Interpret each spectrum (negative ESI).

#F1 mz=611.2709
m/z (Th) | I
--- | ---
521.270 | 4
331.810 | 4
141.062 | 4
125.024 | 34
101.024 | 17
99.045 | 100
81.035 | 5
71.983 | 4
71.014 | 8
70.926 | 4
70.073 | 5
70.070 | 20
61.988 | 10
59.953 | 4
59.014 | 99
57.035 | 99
Ion formula C30H43O13-; adduct and structure open. CE 27.5.
Peak formulas, by exact mass: 125.024 C6H5O3-; 101.024 C4H5O3-; 99.045 C5H7O2-; 81.035 C5H5O-; 71.014 C3H3O2-; 59.014 C2H3O2-; 57.035 C3H5O-

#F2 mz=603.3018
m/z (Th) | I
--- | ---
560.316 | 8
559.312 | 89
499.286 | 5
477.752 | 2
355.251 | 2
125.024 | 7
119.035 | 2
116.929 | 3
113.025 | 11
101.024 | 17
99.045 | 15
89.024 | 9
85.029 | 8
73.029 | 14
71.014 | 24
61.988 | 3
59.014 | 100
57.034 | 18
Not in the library, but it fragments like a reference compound (C=C1C(OC2OC(CO)C(O)C(O)C2O)CC2C(C)(C)C(O)CCC2(C)C1CCC(C)=CCOC(=O)CC(=O)O) offset by +34.0055 = +H2O2. (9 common, 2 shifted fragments) That gives C29H48O13 ([M-H]-). Probably two hydroxyls across a double bond; the site is not known. The formula is firmer than the structure. CE 27.5.
Peak formulas, by exact mass: 559.312 C28H47O11- loss of CO2; 119.035 C4H7O4-; 113.025 C5H5O3-; 101.024 C4H5O3-; 89.024 C3H5O3-; 85.029 C4H5O2-; 73.029 C3H5O2-; 71.014 C3H3O2-; 59.014 C2H3O2-; 57.034 C3H5O-

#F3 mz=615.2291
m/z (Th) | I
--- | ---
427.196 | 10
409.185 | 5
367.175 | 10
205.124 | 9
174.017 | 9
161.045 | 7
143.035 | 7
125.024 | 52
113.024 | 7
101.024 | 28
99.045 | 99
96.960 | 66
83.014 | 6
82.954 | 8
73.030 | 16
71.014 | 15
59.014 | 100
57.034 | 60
C28H39O15-; most likely C28H40O15 as [M-H]-. No structure assigned. CE 27.5.
Peak formulas, by exact mass: 205.124 C13H17O2-; 161.045 C6H9O5-; 143.035 C6H7O4-; 125.024 C6H5O3-; 113.024 C5H5O3-; 101.024 C4H5O3-; 99.045 C5H7O2-; 83.014 C4H3O2-; 73.030 C3H5O2-; 71.014 C3H3O2-; 59.014 C2H3O2-; 57.034 C3H5O-

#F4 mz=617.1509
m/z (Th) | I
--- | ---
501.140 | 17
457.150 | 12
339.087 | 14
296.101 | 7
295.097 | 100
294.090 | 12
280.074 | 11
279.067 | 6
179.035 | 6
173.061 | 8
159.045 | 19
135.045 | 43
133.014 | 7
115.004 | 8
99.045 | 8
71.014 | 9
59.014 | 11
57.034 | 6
C29H29O15-; most likely C29H30O15 as [M-H]-. No structure assigned. CE 27.5.
Peak formulas, by exact mass: 501.140 C25H25O11-; 457.150 C24H25O9-; 295.097 C18H15O4-; 294.090 C18H14O4-•; 280.074 C17H12O4-•; 279.067 C17H11O4-; 179.035 C9H7O4-; 173.061 C11H9O2-; 159.045 C10H7O2-; 135.045 C8H7O2-; 133.014 C4H5O5-; 115.004 C4H3O4-; 99.045 C5H7O2-; 71.014 C3H3O2-; 59.014 C2H3O2-; 57.034 C3H5O-

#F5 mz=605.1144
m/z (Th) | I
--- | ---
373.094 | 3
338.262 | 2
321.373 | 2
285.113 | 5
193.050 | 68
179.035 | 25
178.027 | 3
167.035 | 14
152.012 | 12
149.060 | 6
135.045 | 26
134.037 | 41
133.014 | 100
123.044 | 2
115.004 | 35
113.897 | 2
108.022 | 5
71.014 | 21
C27H25O16- fits the precursor and fragments; [M-H]- of C27H26O16. Structure not assigned. CE 27.5.
Peak formulas, by exact mass: 285.113 C17H17O4-; 193.050 C10H9O4-; 179.035 C9H7O4-; 167.035 C8H7O4-; 152.012 C7H4O4-•; 149.060 C9H9O2-; 135.045 C8H7O2-; 134.037 C8H6O2-•; 133.014 C4H5O5-; 115.004 C4H3O4-; 71.014 C3H3O2-

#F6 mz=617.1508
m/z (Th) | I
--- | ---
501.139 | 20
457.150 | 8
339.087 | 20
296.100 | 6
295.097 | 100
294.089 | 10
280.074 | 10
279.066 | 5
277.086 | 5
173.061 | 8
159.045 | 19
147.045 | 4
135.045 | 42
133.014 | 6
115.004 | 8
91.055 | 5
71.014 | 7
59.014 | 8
C29H29O15-; most likely C29H30O15 as [M-H]-. No structure assigned. CE 27.5.
Peak formulas, by exact mass: 457.150 C24H25O9-; 339.087 C19H15O6-; 295.097 C18H15O4-; 294.089 C18H14O4-•; 279.066 C17H11O4-; 173.061 C11H9O2-; 159.045 C10H7O2-; 147.045 C9H7O2-; 135.045 C8H7O2-; 133.014 C4H5O5-; 115.004 C4H3O4-; 91.055 C7H7-; 71.014 C3H3O2-; 59.014 C2H3O2-

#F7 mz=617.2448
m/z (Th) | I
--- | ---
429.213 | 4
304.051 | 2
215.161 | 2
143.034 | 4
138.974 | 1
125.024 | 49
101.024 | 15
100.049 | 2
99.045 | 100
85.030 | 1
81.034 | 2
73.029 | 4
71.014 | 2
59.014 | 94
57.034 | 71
Ion formula C28H41O15-; adduct and structure open. CE 27.5.
Peak formulas, by exact mass: 429.213 C21H33O9-; 143.034 C6H7O4-; 125.024 C6H5O3-; 101.024 C4H5O3-; 99.045 C5H7O2-; 59.014 C2H3O2-; 57.034 C3H5O-

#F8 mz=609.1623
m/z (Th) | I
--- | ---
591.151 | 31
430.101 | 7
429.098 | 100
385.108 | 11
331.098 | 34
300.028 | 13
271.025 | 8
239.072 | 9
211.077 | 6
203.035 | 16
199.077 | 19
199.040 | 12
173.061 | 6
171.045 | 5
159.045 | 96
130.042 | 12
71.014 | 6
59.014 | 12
C31H29O13-; most likely C31H30O13 as [M-H]-. No structure assigned. CE 27.5.
Peak formulas, by exact mass: 591.151 C31H27O12- loss of H2O; 429.098 C25H17O7-; 385.108 C24H17O5-; 331.098 C21H15O4-; 300.028 C15H8O7-•; 239.072 C15H11O3-; 211.077 C14H11O2-; 203.035 C11H7O4-; 199.077 C13H11O2-; 199.040 C12H7O3-; 173.061 C11H9O2-; 171.045 C11H7O2-; 159.045 C10H7O2-; 130.042 C9H6O-•; 71.014 C3H3O2-; 59.014 C2H3O2-

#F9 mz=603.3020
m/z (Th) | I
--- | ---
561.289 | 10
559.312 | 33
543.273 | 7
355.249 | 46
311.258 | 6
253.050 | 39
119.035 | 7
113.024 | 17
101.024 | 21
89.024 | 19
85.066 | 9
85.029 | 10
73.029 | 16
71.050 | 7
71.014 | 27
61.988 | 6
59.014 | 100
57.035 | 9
C29H47O13-; most likely C29H48O13 as [M-H]-. No structure assigned. CE 27.5.
Peak formulas, by exact mass: 559.312 C28H47O11- loss of CO2; 355.249 C20H35O5-; 253.050 C15H9O4-; 119.035 C4H7O4-; 113.024 C5H5O3-; 101.024 C4H5O3-; 89.024 C3H5O3-; 85.066 C5H9O-; 85.029 C4H5O2-; 73.029 C3H5O2-; 71.050 C4H7O-; 71.014 C3H3O2-; 59.014 C2H3O2-; 57.035 C3H5O-

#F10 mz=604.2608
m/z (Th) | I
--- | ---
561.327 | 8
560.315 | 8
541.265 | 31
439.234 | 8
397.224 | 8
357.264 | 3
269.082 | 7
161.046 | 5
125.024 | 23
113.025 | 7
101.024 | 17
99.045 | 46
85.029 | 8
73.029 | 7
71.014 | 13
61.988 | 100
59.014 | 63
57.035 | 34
Best ion formula, uncertain: C27H42NO14-. CE 27.5.
Peak formulas, by exact mass: 439.234 C23H35O8-; 397.224 C21H33O7-; 269.082 C16H13O4-; 161.046 C6H9O5-; 125.024 C6H5O3-; 113.025 C5H5O3-; 101.024 C4H5O3-; 99.045 C5H7O2-; 85.029 C4H5O2-; 73.029 C3H5O2-; 71.014 C3H3O2-; 59.014 C2H3O2-; 57.035 C3H5O-

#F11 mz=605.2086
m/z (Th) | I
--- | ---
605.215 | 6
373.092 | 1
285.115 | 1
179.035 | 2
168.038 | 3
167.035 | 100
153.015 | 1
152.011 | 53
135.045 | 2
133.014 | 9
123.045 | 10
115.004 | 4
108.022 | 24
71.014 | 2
Best ion formula, uncertain: C26H37O16-. CE 27.5.
Peak formulas, by exact mass: 605.215 precursor; 167.035 C8H7O4-; 152.011 C7H4O4-•; 133.014 C4H5O5-; 123.045 C7H7O2-; 115.004 C4H3O4-; 108.022 C6H4O2-•

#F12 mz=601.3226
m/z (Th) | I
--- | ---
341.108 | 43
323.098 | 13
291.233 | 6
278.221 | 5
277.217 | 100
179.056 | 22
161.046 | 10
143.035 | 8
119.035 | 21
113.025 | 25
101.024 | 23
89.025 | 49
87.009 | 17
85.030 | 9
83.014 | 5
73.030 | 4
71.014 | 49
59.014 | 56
C30H49O12-; most likely C30H50O12 as [M-H]-. No structure assigned. CE 27.5.
Peak formulas, by exact mass: 291.233 C19H31O2-; 277.217 C18H29O2-; 179.056 C6H11O6-; 161.046 C6H9O5-; 143.035 C6H7O4-; 119.035 C4H7O4-; 113.025 C5H5O3-; 101.024 C4H5O3-; 89.025 C3H5O3-; 87.009 C3H3O3-; 85.030 C4H5O2-; 83.014 C4H3O2-; 71.014 C3H3O2-; 59.014 C2H3O2-
Possible structures for C30H50O12 [M-H]- (probability): CCC=CCC=CCC=CCCCCCCCC(=O)OCC1OC(OC2(CO)OC(CO)C(O)C2O)C(O)C(O)C1O (0.11); CCC=CCC=CCC=CCCCCCCCC(=O)OCC1OC(CO)(OC2OC(CO)C(O)C(O)C2O)C(O)C1O (0.04); not listed (0.85)

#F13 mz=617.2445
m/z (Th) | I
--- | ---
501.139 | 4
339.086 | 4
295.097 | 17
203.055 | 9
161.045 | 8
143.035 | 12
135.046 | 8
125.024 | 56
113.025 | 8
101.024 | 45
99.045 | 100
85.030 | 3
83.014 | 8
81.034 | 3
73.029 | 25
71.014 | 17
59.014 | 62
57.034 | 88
C28H41O15-; most likely C28H42O15 as [M-H]-. No structure assigned. CE 27.5.
Peak formulas, by exact mass: 161.045 C6H9O5-; 143.035 C6H7O4-; 135.046 C8H7O2-; 125.024 C6H5O3-; 113.025 C5H5O3-; 101.024 C4H5O3-; 99.045 C5H7O2-; 83.014 C4H3O2-; 73.029 C3H5O2-; 71.014 C3H3O2-; 59.014 C2H3O2-; 57.034 C3H5O-

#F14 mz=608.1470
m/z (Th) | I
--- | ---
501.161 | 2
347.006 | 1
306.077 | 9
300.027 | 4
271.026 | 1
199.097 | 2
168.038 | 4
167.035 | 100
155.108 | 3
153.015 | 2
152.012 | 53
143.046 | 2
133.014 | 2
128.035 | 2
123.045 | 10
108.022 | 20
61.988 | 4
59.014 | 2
Unknown. CE 27.5.

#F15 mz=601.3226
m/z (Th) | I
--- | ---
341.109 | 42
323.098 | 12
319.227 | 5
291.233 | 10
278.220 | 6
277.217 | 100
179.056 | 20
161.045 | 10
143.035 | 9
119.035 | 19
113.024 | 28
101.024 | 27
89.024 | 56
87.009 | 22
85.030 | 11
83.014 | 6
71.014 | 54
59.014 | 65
C30H49O12-; most likely C30H50O12 as [M-H]-. No structure assigned. CE 27.5.
Peak formulas, by exact mass: 341.109 C12H21O11-; 323.098 C12H19O10-; 319.227 C20H31O3-; 291.233 C19H31O2-; 277.217 C18H29O2-; 179.056 C6H11O6-; 161.045 C6H9O5-; 143.035 C6H7O4-; 119.035 C4H7O4-; 113.024 C5H5O3-; 101.024 C4H5O3-; 89.024 C3H5O3-; 87.009 C3H3O3-; 85.030 C4H5O2-; 83.014 C4H3O2-; 71.014 C3H3O2-; 59.014 C2H3O2-
Possible structures for C30H50O12 [M-H]- (probability): CCC=CCC=CCC=CCCCCCCCC(=O)OCC1OC(OC2(CO)OC(CO)C(O)C2O)C(O)C(O)C1O (0.11); CCC=CCC=CCC=CCCCCCCCC(=O)OCC1OC(CO)(OC2OC(CO)C(O)C(O)C2O)C(O)C1O (0.04); not listed (0.85)

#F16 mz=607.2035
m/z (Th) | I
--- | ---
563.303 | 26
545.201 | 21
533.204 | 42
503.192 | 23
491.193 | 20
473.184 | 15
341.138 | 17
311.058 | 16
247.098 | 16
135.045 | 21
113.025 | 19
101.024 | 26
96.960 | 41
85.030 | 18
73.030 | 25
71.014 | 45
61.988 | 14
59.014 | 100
Ion formula C29H35O14-; adduct and structure open. CE 27.5.
Peak formulas, by exact mass: 533.204 C27H33O11- loss of C2H2O3; 503.192 C26H31O10-; 491.193 C25H31O10-; 247.098 C14H15O4-; 135.045 C8H7O2-; 113.025 C5H5O3-; 101.024 C4H5O3-; 85.030 C4H5O2-; 73.030 C3H5O2-; 71.014 C3H3O2-; 59.014 C2H3O2-

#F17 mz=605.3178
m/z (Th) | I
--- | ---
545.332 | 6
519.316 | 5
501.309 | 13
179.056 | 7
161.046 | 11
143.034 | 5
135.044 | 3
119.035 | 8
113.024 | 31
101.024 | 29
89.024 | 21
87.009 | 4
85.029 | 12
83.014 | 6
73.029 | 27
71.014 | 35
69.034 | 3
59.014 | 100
C29H49O13-; most likely C29H50O13 as [M-H]-. No structure assigned. CE 27.5.
Peak formulas, by exact mass: 501.309 C26H45O9-; 179.056 C6H11O6-; 161.046 C6H9O5-; 143.034 C6H7O4-; 119.035 C4H7O4-; 113.024 C5H5O3-; 101.024 C4H5O3-; 89.024 C3H5O3-; 85.029 C4H5O2-; 83.014 C4H3O2-; 73.029 C3H5O2-; 71.014 C3H3O2-; 59.014 C2H3O2-

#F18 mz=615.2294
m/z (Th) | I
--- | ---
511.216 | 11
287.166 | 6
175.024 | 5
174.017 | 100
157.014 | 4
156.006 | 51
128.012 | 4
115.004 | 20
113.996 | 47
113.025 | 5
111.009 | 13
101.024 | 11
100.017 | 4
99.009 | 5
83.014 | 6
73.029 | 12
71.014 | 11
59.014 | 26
Best ion formula, uncertain: C28H39O15-. CE 27.5.
Peak formulas, by exact mass: 287.166 C18H23O3-; 174.017 C6H6O6-•; 156.006 C6H4O5-•; 115.004 C4H3O4-; 113.996 C4H2O4-•; 113.025 C5H5O3-; 111.009 C5H3O3-; 101.024 C4H5O3-; 99.009 C4H3O3-; 83.014 C4H3O2-; 73.029 C3H5O2-; 71.014 C3H3O2-; 59.014 C2H3O2-

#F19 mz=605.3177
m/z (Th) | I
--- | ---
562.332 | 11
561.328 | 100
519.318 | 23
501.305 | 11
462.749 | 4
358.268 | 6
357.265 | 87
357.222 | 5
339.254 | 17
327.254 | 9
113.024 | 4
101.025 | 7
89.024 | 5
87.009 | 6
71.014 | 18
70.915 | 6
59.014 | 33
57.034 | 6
C29H49O13-; most likely C29H50O13 as [M-H]-. No structure assigned. Likely class: Prenol lipids. CE 27.5.
Peak formulas, by exact mass: 561.328 C28H49O11- loss of CO2; 519.318 C26H47O10- loss of C3H2O3; 357.265 C20H37O5-; 339.254 C20H35O4-; 327.254 C19H35O4-; 113.024 C5H5O3-; 101.025 C4H5O3-; 89.024 C3H5O3-; 87.009 C3H3O3-; 71.014 C3H3O2-; 59.014 C2H3O2-; 57.034 C3H5O-

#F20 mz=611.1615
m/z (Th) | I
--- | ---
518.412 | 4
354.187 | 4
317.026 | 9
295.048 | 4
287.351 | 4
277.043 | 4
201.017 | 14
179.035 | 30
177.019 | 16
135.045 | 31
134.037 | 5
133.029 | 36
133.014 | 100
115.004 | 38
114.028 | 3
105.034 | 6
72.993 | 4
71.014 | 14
Ion formula C27H31O16-; adduct and structure open. CE 27.5.
Peak formulas, by exact mass: 179.035 C9H7O4-; 177.019 C9H5O4-; 135.045 C8H7O2-; 133.029 C8H5O2-; 133.014 C4H5O5-; 115.004 C4H3O4-; 105.034 C7H5O-; 71.014 C3H3O2-

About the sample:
Source given for the study: Ficus carica
MS platform: Q Exactive
Dataset: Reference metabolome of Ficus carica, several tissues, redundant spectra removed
